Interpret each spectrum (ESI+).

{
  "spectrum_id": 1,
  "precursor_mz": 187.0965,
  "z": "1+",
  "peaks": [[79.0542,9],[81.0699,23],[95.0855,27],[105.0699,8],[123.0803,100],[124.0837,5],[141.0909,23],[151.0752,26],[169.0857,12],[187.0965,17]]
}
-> The ion is C9H15O4+. Elutes at 2.5 min.
Peaks:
79.0542: C6H7+ (C3H8O4 lost)
81.0699: C6H9+ (C3H6O4 lost)
95.0855: C7H11+ (C2H4O4 lost)
105.0699: C8H9+ (CH6O4 lost)
123.0803: C8H11O+ (CH2O2 + H2O lost)
141.0909: C8H13O2+ (CH2O2 lost)
151.0752: C9H11O2+ (2 H2O lost)
169.0857: C9H13O3+ (H2O lost)
187.0965: C9H15O4+ (precursor)

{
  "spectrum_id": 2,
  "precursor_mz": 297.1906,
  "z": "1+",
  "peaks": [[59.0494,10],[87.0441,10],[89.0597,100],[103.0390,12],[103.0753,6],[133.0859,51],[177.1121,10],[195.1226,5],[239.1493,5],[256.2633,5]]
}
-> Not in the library, but it fragments like Tetraethyleneglycol monobutyl ether (CCCCOCCOCCOCCOCCO) offset by +46.0055 = +CH2O2. (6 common, 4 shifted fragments) So [M+H]+ of C13H28O7. The link is tentative. Elutes at 2.4 min.
Peaks:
59.0494: C3H7O+
87.0441: C4H7O2+
89.0597: C4H9O2+
103.0753: C5H11O2+ (C8H18O5 lost)
133.0859: C6H13O3+ (C7H16O4 lost)
177.1121: C8H17O4+ (C5H12O3 lost)
195.1226: C8H19O5+ (C5H10O2 lost)

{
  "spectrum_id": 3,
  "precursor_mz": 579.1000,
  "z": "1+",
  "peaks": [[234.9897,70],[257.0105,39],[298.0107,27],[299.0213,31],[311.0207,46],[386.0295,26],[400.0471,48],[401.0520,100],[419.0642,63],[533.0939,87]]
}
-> Unknown. Elutes at 2.3 min.

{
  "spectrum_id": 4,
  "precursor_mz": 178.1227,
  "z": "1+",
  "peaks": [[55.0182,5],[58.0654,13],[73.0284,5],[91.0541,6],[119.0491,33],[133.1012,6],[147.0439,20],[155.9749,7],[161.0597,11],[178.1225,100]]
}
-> The ion is C11H16NO+. Elutes at 2.3 min.
Peaks:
55.0182: C3H3O+ (C8H13N lost)
58.0654: C3H8N+ (C8H8O lost)
91.0541: C7H7+ (C4H9NO lost)
119.0491: C8H7O+ (C3H9N lost)
133.1012: C10H13+ (CH3NO lost)
178.1225: C11H16NO+ (precursor)
Possible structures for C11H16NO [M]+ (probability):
trimethyl(phenacyl)azanium, C[N+](C)(C)CC(=O)c1ccccc1 (33%)
not listed (67%)

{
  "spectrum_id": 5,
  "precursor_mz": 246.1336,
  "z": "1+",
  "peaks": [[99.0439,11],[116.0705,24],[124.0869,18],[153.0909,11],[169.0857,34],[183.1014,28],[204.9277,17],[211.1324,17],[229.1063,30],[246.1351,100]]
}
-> Not annotated. Elutes at 2.6 min.

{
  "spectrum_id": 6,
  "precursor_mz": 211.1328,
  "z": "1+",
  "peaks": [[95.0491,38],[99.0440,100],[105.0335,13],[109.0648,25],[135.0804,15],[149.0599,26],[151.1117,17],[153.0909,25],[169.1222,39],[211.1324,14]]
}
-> The ion is C12H19O3+. Elutes at 2.4 min.
Peaks:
95.0491: C6H7O+ (C6H12O2 lost)
99.0440: C5H7O2+ (C7H12O lost)
105.0335: C7H5O+ (C5H14O2 lost)
109.0648: C7H9O+ (C5H10O2 lost)
135.0804: C9H11O+ (C3H8O2 lost)
149.0599: C9H9O2+ (C3H10O lost)
151.1117: C10H15O+ (C2H4O2 lost)
153.0909: C9H13O2+ (C3H6O lost)
169.1222: C10H17O2+ (C2H2O lost)
211.1324: C12H19O3+ (precursor)

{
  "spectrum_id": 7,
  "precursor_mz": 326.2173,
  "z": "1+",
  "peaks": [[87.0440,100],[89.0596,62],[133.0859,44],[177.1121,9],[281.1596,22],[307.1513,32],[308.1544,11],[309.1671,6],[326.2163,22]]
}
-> The ion is C14H32NO7+. This ion alone may not settle the call. Elutes at 2.5 min.
Peaks:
87.0440: C4H7O2+
89.0596: C4H9O2+
133.0859: C6H13O3+ (C8H19NO4 lost)
177.1121: C8H17O4+ (C6H15NO3 lost)
281.1596: C12H25O7+ (C2H7N lost)
326.2163: C14H32NO7+ (precursor)

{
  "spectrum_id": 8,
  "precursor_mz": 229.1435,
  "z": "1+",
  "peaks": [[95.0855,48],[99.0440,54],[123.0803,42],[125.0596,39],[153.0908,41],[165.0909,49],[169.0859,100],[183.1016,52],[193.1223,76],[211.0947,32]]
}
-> Likely formula C12H20O4 ([M+H]+, ion C12H21O4+). Elutes at 2.6 min.
Peaks:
95.0855: C7H11+ (C5H10O4 lost)
99.0440: C5H7O2+ (C7H14O2 lost)
123.0803: C8H11O+ (C4H10O3 lost)
125.0596: C7H9O2+ (C5H12O2 lost)
153.0908: C9H13O2+ (C3H8O2 lost)
165.0909: C10H13O2+ (C2H8O2 lost)
169.0859: C9H13O3+ (C3H8O lost)
183.1016: C10H15O3+ (C2H6O lost)
193.1223: C12H17O2+ (2 H2O lost)

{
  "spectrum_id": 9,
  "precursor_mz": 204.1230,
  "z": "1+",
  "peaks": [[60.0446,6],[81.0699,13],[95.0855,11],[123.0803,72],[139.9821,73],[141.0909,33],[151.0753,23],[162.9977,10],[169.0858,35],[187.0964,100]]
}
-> Likely formula C9H14O4 ([M+NH4]+, ion C9H18NO4+). Elutes at 2.5 min.
Peaks:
81.0699: C6H9+ (C3H9NO4 lost)
95.0855: C7H11+ (C2H7NO4 lost)
123.0803: C8H11O+ (CH7NO3 lost)
141.0909: C8H13O2+ (CH5NO2 lost)
151.0753: C9H11O2+ (2 H2O + NH3 lost)
169.0858: C9H13O3+ (H2O + NH3 lost)
187.0964: C9H15O4+ (NH3 lost)

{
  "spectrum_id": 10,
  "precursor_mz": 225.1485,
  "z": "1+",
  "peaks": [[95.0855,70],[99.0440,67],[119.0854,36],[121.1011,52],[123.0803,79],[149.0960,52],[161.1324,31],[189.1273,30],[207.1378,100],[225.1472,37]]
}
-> The ion is C13H21O3+. Elutes at 2.6 min.
Peaks:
95.0855: C7H11+ (C6H10O3 lost)
99.0440: C5H7O2+ (C8H14O lost)
119.0854: C9H11+ (C4H10O3 lost)
121.1011: C9H13+ (C4H8O3 lost)
123.0803: C8H11O+ (C5H10O2 lost)
149.0960: C10H13O+ (C3H8O2 lost)
161.1324: C12H17+ (CH2O2 + H2O lost)
189.1273: C13H17O+ (2 H2O lost)
207.1378: C13H19O2+ (H2O lost)
225.1472: C13H21O3+ (precursor)

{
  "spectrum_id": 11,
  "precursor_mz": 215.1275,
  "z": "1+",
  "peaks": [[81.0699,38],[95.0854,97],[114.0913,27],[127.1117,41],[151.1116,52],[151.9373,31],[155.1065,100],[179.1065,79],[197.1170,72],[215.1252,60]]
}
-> Not annotated. Elutes at 2.7 min.

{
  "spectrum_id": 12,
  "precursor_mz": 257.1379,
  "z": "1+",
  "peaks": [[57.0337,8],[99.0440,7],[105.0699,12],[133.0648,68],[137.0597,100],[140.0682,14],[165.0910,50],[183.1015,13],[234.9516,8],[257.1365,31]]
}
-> Likely formula C13H20O5 ([M+H]+, ion C13H21O5+). Elutes at 2.4 min.
Peaks:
57.0337: C3H5O+
99.0440: C5H7O2+ (C8H14O3 lost)
105.0699: C8H9+ (C5H12O5 lost)
133.0648: C9H9O+ (C4H12O4 lost)
137.0597: C8H9O2+ (C5H12O3 lost)
165.0910: C10H13O2+ (C3H8O3 lost)
183.1015: C10H15O3+ (C3H6O2 lost)
257.1365: C13H21O5+ (precursor)
Possible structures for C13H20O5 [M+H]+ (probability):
2-[4-(3-Hydroxypropyl)-2-methoxyphenoxy]-1,3-propanediol, COc1cc(CCCO)ccc1OC(CO)CO (18%)
not listed (82%)

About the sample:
Source given for the study: built environment
Instrument: Q Exactive
Extract: 50% ethanol
Method: C18 positive ESI Q Exactive Plus
Setting: research building
Material: concrete surface swab
Surface location: floor_lab
Study: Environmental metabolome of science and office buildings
